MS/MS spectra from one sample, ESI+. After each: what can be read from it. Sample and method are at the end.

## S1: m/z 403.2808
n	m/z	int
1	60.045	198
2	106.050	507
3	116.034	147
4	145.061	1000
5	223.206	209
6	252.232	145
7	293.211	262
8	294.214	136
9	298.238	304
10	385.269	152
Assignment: Likely formula C20H38N2O6 ([M+H]+, ion C20H39N2O6+). Confidence 0.96. Eluted at 4.7 min.
Possible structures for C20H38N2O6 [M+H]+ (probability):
12% CC(C)CCCCCCCCCC(O)CC(=O)NCC(=O)NC(CO)C(=O)O (in silico)
6% CCCCCCCCCCCCC(O)CC(=O)NCC(=O)NC(CO)C(=O)O (in silico)
82% not listed
Assigned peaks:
385.269: C20H37N2O5+ (loss of H2O)
298.238: C17H32NO3+
293.211: C18H29O3+
252.232: C16H30NO+
223.206: C15H27O+
145.061: C5H9N2O3+
116.034: C4H6NO3+
106.050: C3H8NO3+
60.045: C2H6NO+

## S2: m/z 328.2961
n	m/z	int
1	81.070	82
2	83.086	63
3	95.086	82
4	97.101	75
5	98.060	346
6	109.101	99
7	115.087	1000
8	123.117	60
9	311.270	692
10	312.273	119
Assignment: Best ion formula, uncertain: C18H38N3O2+. Confidence 0.78. Eluted at 4.8 min.
Assigned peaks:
311.270: C18H35N2O2+ (loss of NH3)
123.117: C9H15+
115.087: C5H11N2O+
109.101: C8H13+
98.060: C5H8NO+
97.101: C7H13+
95.086: C7H11+
83.086: C6H11+
81.070: C6H9+

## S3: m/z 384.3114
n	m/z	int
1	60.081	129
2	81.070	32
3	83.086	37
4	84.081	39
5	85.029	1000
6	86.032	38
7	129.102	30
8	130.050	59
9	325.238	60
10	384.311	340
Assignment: CAR 15:1, C22H41NO4, [M+H]+; acylcarnitine by its class-specific fragments. Eluted at 4.8 min.
Assigned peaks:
384.311: precursor
325.238: C19H33O4+ (loss of C3H9N)
130.050: C5H8NO3+
85.029: C4H5O2+
60.081: C3H10N+

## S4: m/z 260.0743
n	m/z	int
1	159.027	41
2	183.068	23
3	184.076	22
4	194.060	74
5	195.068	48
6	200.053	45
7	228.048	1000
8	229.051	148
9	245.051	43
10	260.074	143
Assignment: Likely formula C14H13NO2S ([M+H]+, ion C14H14NO2S+). Confidence 0.82. Eluted at 4.8 min.
Possible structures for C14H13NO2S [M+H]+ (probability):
12% COC(=O)C1=CSC(C)c2c1[nH]c1ccccc21
88% not listed
Assigned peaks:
260.074: precursor
228.048: C13H10NOS+ (loss of CH4O)
200.053: C12H10NS+ (loss of C2H4O2)
194.060: C13H8NO+ (loss of CH6OS)
159.027: C10H7S+

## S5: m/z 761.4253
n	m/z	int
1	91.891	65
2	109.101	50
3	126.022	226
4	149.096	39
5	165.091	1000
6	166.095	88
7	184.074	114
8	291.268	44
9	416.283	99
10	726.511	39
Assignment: Unknown. Eluted at 4.8 min.

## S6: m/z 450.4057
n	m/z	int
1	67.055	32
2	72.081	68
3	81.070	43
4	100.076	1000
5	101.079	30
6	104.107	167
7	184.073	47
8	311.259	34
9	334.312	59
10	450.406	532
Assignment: Likely formula C27H51N3O2 ([M+H]+, ion C27H52N3O2+). Likely class: Carboxylic acids and derivatives. Confidence 0.91. Eluted at 4.8 min.
Possible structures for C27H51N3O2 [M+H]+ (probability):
15% CCCCCC=CCC=CCCCCCCCC(=O)NCCCCNCCCNC(C)=O (in silico)
85% not listed
Assigned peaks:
450.406: precursor
334.312: C22H40NO+
104.107: C5H14NO+
100.076: C5H10NO+
81.070: C6H9+
72.081: C4H10N+

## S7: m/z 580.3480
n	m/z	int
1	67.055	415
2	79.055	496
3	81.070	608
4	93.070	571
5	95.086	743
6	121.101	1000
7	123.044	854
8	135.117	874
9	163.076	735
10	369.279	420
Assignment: Likely formula C31H46O9 ([M+NH4]+, ion C31H50NO9+). Confidence 0.96. Eluted at 4.8 min.
Assigned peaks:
369.279: C25H37O2+
163.076: C10H11O2+
135.117: C10H15+
123.044: C7H7O2+
121.101: C9H13+
95.086: C7H11+
93.070: C7H9+
81.070: C6H9+
79.055: C6H7+
67.055: C5H7+

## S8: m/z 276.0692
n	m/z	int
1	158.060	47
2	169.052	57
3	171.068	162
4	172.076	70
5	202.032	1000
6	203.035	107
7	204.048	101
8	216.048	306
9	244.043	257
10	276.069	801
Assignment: Ion formula C14H14NO3S+; adduct and structure open. Confidence 0.99. Eluted at 4.8 min.
Assigned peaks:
276.069: precursor
244.043: C13H10NO2S+ (loss of CH4O)
216.048: C12H10NOS+ (loss of C2H4O2)
204.048: C11H10NOS+ (loss of C3H4O2)
202.032: C11H8NOS+ (loss of C3H6O2)
172.076: C11H10NO+
171.068: C11H9NO+•
158.060: C10H8NO+

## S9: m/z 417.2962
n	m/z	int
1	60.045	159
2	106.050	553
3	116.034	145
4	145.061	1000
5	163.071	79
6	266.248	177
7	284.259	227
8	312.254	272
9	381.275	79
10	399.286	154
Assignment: Likely formula C21H40N2O6 ([M+H]+, ion C21H41N2O6+). Likely class: Carboxylic acids and derivatives. Confidence 1.00. Eluted at 4.9 min.
Possible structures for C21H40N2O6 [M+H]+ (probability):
15% CCCCCCCCCCCCCC(O)CC(=O)NCC(=O)NC(CO)C(=O)O (in silico)
6% CC(C)CCCCCCCCCCC(O)CC(=O)NCC(=O)NC(CO)C(=O)O (in silico)
79% not listed
Assigned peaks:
399.286: C21H39N2O5+ (loss of H2O)
381.275: C21H37N2O4+ (loss of 2 H2O)
312.254: C18H34NO3+
284.259: C17H34NO2+
266.248: C17H32NO+
163.071: C5H11N2O4+
145.061: C5H9N2O3+
116.034: C4H6NO3+
106.050: C3H8NO3+
60.045: C2H6NO+

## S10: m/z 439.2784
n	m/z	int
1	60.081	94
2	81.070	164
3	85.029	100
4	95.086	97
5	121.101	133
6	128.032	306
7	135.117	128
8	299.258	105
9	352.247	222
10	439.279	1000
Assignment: Likely formula C21H40N2O6 ([M+Na]+, ion C21H40N2NaO6+). Another ion of the same compound would help confirm this. Confidence 0.91. Eluted at 4.9 min.
Assigned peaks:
439.279: precursor
352.247: C18H35NNaO4+ (loss of C3H5NO2)
299.258: C18H35O3+
135.117: C10H15+
128.032: C3H7NNaO3+
121.101: C9H13+
95.086: C7H11+
85.029: C4H5O2+
81.070: C6H9+
60.081: C3H10N+

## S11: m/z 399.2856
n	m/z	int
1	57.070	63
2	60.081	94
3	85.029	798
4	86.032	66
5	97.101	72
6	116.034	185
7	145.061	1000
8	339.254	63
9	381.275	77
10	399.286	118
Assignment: Ion formula C21H39N2O5+; adduct and structure open. Another ion of the same compound would help confirm this. Confidence 0.92. Co-elutes with S9, which gives this ion as a fragment: possibly formed in the source. Eluted at 4.9 min.
Assigned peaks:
399.286: precursor
381.275: C21H37N2O4+ (loss of H2O)
339.254: C20H35O4+ (loss of CH4N2O)
145.061: C5H9N2O3+
116.034: C4H6NO3+
97.101: C7H13+
85.029: C4H5O2+
60.081: C3H10N+
57.070: C4H9+

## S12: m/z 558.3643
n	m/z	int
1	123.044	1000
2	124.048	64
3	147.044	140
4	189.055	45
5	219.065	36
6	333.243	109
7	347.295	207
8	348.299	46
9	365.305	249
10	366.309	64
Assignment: Likely formula C29H48O9 ([M+NH4]+, ion C29H52NO9+). Confidence 0.96. Eluted at 5.0 min.
Assigned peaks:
365.305: C23H41O3+
347.295: C23H39O2+
333.243: C21H33O3+
189.055: C11H9O3+
147.044: C9H7O2+
123.044: C7H7O2+

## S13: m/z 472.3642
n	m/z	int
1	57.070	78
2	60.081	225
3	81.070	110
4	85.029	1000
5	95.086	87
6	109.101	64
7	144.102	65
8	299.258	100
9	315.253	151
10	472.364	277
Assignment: Fragments are those of a acylcarnitine. Mass fits CAR 19:1;O2, C26H49NO6, as [M+H]+. Eluted at 5.0 min.
Assigned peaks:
472.364: precursor
315.253: C18H35O4+
299.258: C18H35O3+
144.102: C7H14NO2+
109.101: C8H13+
95.086: C7H11+
85.029: C4H5O2+
81.070: C6H9+
60.081: C3H10N+
57.070: C4H9+

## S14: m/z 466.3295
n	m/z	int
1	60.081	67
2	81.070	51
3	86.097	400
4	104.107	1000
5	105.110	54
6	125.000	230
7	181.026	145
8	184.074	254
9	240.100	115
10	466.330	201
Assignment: Lipid LPC O-15:1 (C23H48NO6P, [M+H]+); chains and positions are not fixed. Confidence 0.96. Eluted at 5.0 min.
Assigned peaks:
466.330: precursor
240.100: C8H19NO5P+
184.074: C5H15NO4P+
181.026: C5H10O5P+
125.000: C2H6O4P+
104.107: C5H14NO+
86.097: C5H12N+
81.070: C6H9+
60.081: C3H10N+

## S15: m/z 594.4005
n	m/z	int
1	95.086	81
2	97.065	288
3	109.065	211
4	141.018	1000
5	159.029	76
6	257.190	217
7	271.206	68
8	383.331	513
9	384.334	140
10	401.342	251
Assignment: Likely formula C33H52O8 ([M+NH4]+, ion C33H56NO8+). Confidence 0.97. Eluted at 5.0 min.
Assigned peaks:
401.342: C27H45O2+
383.331: C27H43O+
271.206: C19H27O+
257.190: C18H25O+
159.029: C6H7O5+
141.018: C6H5O4+
109.065: C7H9O+
97.065: C6H9O+
95.086: C7H11+

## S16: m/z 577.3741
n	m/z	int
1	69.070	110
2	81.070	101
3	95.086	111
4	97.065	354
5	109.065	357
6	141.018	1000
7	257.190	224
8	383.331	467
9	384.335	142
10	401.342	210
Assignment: Likely formula C33H52O8 ([M+H]+, ion C33H53O8+). Confidence 0.90. Eluted at 5.0 min.
Assigned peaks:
401.342: C27H45O2+
383.331: C27H43O+
257.190: C18H25O+
141.018: C6H5O4+
109.065: C7H9O+
97.065: C6H9O+
95.086: C7H11+
81.070: C6H9+
69.070: C5H9+

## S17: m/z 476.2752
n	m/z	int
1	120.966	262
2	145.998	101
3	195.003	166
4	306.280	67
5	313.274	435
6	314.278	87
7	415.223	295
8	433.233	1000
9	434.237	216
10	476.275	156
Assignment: Lipid LPE 16:0 (C21H44NO7P, [M+Na]+), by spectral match. Branching and the place of the chain on the backbone are not determined. Eluted at 5.0 min.
Assigned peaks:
476.275: precursor
433.233: C19H39NaO7P+ (loss of C2H5N)
415.223: C19H37NaO6P+ (loss of C2H7NO)
313.274: C19H37O3+
195.003: C3H9NaO6P+
145.998: C2H6NNaO3P+

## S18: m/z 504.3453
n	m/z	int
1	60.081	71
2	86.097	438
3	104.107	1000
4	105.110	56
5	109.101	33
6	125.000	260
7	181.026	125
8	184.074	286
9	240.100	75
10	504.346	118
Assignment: Likely formula C26H50NO6P ([M+H]+, ion C26H51NO6P+). Confidence 0.93. Eluted at 5.1 min.
Assigned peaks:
504.346: precursor
240.100: C8H19NO5P+
184.074: C5H15NO4P+
181.026: C5H10O5P+
125.000: C2H6O4P+
104.107: C5H14NO+
86.097: C5H12N+
60.081: C3H10N+

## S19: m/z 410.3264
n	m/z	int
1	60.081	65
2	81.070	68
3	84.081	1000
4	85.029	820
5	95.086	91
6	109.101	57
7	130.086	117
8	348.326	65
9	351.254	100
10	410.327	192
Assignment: acylcarnitine; CAR 17:2; C24H43NO4; [M+H]+. Eluted at 5.1 min.
Assigned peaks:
410.327: precursor
351.254: C21H35O4+ (loss of C3H9N)
348.326: C23H42NO+ (loss of CH2O3)
130.086: C6H12NO2+
109.101: C8H13+
95.086: C7H11+
85.029: C4H5O2+
84.081: C5H10N+
81.070: C6H9+
60.081: C3H10N+

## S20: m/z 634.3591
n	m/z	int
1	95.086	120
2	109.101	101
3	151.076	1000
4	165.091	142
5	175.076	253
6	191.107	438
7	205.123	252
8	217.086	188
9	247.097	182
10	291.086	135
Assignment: Likely formula C34H48O10 ([M+NH4]+, ion C34H52NO10+). Confidence 0.98. Eluted at 5.1 min.
Assigned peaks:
291.086: C15H15O6+
247.097: C14H15O4+
217.086: C13H13O3+
205.123: C13H17O2+
191.107: C12H15O2+
175.076: C11H11O2+
165.091: C10H13O2+
151.076: C9H11O2+
109.101: C8H13+
95.086: C7H11+

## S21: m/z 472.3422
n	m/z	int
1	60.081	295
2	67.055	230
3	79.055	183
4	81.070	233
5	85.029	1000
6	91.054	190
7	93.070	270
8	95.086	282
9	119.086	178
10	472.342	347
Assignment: Ion formula C29H46NO4+; adduct and structure open. Confidence 1.00. Eluted at 5.2 min.
Assigned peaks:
472.342: precursor
119.086: C9H11+
95.086: C7H11+
93.070: C7H9+
91.054: C7H7+
85.029: C4H5O2+
81.070: C6H9+
79.055: C6H7+
67.055: C5H7+
60.081: C3H10N+

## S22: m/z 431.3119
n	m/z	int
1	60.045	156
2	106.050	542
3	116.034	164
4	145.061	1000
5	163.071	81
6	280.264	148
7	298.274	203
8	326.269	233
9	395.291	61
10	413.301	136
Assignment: Likely formula C22H42N2O6 ([M+H]+, ion C22H43N2O6+). Confidence 0.98. Eluted at 5.2 min.
Possible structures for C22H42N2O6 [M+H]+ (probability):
30% N-3-hydroxy-13-methyl-hexadecanoyl glycyl-serine, CC(C)CCCCCCCCCCCC(O)CC(=O)NCC(=O)NC(CO)C(=O)O
3% CCCCCCCCCCCCCCC(O)CC(=O)NCC(=O)NC(CO)C(=O)O (in silico)
3% CCCC(C)CCCCCCCCCC(O)CC(=O)NCC(=O)NC(CO)C(=O)O
64% not listed
Assigned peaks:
413.301: C22H41N2O5+ (loss of H2O)
395.291: C22H39N2O4+ (loss of 2 H2O)
326.269: C19H36NO3+
298.274: C18H36NO2+
280.264: C18H34NO+
163.071: C5H11N2O4+
145.061: C5H9N2O3+
116.034: C4H6NO3+
106.050: C3H8NO3+
60.045: C2H6NO+

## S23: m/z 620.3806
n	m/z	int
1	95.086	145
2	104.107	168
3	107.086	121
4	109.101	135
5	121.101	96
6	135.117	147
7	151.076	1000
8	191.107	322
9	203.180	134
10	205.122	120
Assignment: Likely formula C34H50O9 ([M+NH4]+, ion C34H54NO9+). Confidence 0.94. Eluted at 5.2 min.
Assigned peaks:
205.122: C13H17O2+
203.180: C15H23+
191.107: C12H15O2+
151.076: C9H11O2+
135.117: C10H15+
121.101: C9H13+
109.101: C8H13+
107.086: C8H11+
95.086: C7H11+

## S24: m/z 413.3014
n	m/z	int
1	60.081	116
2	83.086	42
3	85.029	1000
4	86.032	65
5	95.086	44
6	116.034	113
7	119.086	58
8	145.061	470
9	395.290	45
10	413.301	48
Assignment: Best ion formula, uncertain: C22H41N2O5+. Confidence 0.59. Eluted at 5.2 min.
Assigned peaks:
413.301: precursor
395.290: C22H39N2O4+ (loss of H2O)
145.061: C5H9N2O3+
119.086: C9H11+
116.034: C4H6NO3+
95.086: C7H11+
85.029: C4H5O2+
83.086: C6H11+
60.081: C3H10N+

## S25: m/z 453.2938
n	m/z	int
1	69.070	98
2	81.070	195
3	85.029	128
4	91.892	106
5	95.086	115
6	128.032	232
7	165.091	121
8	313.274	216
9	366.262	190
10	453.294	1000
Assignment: Likely formula C22H42N2O6 ([M+Na]+, ion C22H42N2NaO6+). Another ion of the same compound would help confirm this. Confidence 0.93. Eluted at 5.2 min.
Assigned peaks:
453.294: precursor
366.262: C19H37NNaO4+ (loss of C3H5NO2)
313.274: C19H37O3+
165.091: C10H13O2+
128.032: C3H7NNaO3+
95.086: C7H11+
85.029: C4H5O2+
81.070: C6H9+
69.070: C5H9+

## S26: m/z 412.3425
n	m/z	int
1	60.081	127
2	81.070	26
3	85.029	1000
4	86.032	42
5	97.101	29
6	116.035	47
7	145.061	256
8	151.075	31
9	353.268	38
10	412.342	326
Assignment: acylcarnitine; CAR 17:1; C24H45NO4; [M+H]+. Eluted at 5.3 min.
Assigned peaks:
412.342: precursor
116.035: C4H6NO3+
85.029: C4H5O2+
60.081: C3H10N+

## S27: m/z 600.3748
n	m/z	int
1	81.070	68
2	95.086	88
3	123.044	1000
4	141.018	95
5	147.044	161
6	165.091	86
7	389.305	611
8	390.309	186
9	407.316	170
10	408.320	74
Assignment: Likely formula C31H50O10 ([M+NH4]+, ion C31H54NO10+). Confidence 0.92. Eluted at 5.3 min.
Assigned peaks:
407.316: C25H43O4+
389.305: C25H41O3+
165.091: C10H13O2+
147.044: C9H7O2+
141.018: C6H5O4+
123.044: C7H7O2+
95.086: C7H11+
81.070: C6H9+

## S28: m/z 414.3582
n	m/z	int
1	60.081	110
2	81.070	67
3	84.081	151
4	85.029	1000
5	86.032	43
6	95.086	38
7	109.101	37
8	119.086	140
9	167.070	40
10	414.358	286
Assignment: [M+H]+ of CAR 17:0, C24H47NO4 (rule-based lipid annotation). Eluted at 5.4 min.
Assigned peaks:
414.358: precursor
167.070: C9H11O3+
119.086: C9H11+
85.029: C4H5O2+
84.081: C5H10N+
81.070: C6H9+
60.081: C3H10N+

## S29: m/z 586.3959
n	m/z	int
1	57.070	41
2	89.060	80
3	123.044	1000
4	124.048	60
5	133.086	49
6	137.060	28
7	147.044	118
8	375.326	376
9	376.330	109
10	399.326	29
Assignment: Likely formula C31H52O9 ([M+NH4]+, ion C31H56NO9+). Confidence 0.92. Eluted at 5.4 min.
Assigned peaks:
375.326: C25H43O2+
147.044: C9H7O2+
123.044: C7H7O2+
57.070: C4H9+

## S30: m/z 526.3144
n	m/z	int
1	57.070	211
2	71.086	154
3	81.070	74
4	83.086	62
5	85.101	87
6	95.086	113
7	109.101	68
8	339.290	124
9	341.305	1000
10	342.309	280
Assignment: Ion formula C24H49NO9P+; adduct and structure open. Likely class: Glycerophospholipids. Confidence 1.00. Eluted at 5.4 min.
Assigned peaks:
341.305: C21H41O3+
339.290: C21H39O3+
109.101: C8H13+
95.086: C7H11+
85.101: C6H13+
83.086: C6H11+
81.070: C6H9+
71.086: C5H11+
57.070: C4H9+

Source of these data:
Organism or sample type: Mus musculus
Mass spectrometer: Q Exactive
Preparation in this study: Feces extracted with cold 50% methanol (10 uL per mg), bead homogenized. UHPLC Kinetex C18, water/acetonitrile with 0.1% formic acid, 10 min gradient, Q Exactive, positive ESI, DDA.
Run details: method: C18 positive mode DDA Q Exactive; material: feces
Study: Maternal Infant Mouse Antibiotics
Keywords: antibiotics, milk
Accession: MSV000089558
